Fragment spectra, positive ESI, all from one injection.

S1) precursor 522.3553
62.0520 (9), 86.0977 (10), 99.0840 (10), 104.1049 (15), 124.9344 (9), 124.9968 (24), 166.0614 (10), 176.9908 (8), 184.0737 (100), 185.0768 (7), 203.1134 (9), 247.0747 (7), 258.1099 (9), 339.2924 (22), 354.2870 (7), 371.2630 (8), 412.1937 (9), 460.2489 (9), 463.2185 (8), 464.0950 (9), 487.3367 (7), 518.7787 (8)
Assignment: Composition C26H53NO7P+; not identified further. Class: Glycerophospholipids. RT = 412 s.
Fragment ions: 86.0977: C5H12N+ | 184.0737: C5H15NO4P+ | 258.1099: C8H21NO6P+

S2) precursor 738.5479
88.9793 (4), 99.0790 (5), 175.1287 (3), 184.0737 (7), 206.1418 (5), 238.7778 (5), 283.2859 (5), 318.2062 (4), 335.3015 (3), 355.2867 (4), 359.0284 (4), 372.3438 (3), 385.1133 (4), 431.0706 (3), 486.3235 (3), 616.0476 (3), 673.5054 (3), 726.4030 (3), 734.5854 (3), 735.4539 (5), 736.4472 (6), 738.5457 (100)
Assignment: Lipid: PC O-34:5 (C42H76NO7P, [M+H]+). RT = 637 s.
Fragment ions: 184.0737: C5H15NO4P+ | 318.2062: C19H28NO3+ | 738.5457: precursor

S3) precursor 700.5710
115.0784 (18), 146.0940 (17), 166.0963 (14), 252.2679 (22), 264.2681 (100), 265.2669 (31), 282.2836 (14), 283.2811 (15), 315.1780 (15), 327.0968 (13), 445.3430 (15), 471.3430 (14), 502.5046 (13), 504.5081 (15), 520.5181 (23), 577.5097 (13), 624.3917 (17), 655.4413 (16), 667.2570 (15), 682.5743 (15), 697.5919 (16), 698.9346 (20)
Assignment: hexosylceramide; HexCer 18:1;O2/16:0; C40H77NO8; [M+H]+. RT = 655 s.
Fragment ions: 252.2679: C17H34N+ | 264.2681: C18H34N+ | 315.1780: C16H27O6+

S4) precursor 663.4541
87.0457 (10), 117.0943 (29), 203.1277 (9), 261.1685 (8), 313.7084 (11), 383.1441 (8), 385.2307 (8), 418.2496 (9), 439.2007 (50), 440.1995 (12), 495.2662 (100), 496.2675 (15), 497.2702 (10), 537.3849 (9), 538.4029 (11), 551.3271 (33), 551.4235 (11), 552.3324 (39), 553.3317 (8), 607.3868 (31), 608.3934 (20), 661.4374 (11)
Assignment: Level 3: C42H63O4P | [M+H]+ | Tris(2,4-di-tert-butylphenyl)phosphate or isomer | CC(C)(C)c1ccc(OP(=O)(Oc2ccc(C(C)(C)C)cc2C(C)(C)C)Oc2ccc(C(C)(C)C)cc2C(C)(C)C)c(C(C)(C)C)c1. Class: Organic phosphoric acids and derivatives. RT = 766 s.
Fragment ions: 383.1441: C22H24O4P+ | 439.2007: C26H32O4P+ | 495.2662: C30H40O4P+ | 551.3271: C34H48O4P+ | 607.3868: C38H56O4P+

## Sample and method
Instrument: maXis
Study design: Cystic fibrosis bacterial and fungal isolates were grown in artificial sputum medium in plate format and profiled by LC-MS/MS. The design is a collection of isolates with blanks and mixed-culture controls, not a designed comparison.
Run type: blank
Data set: CF Strains ASM Media
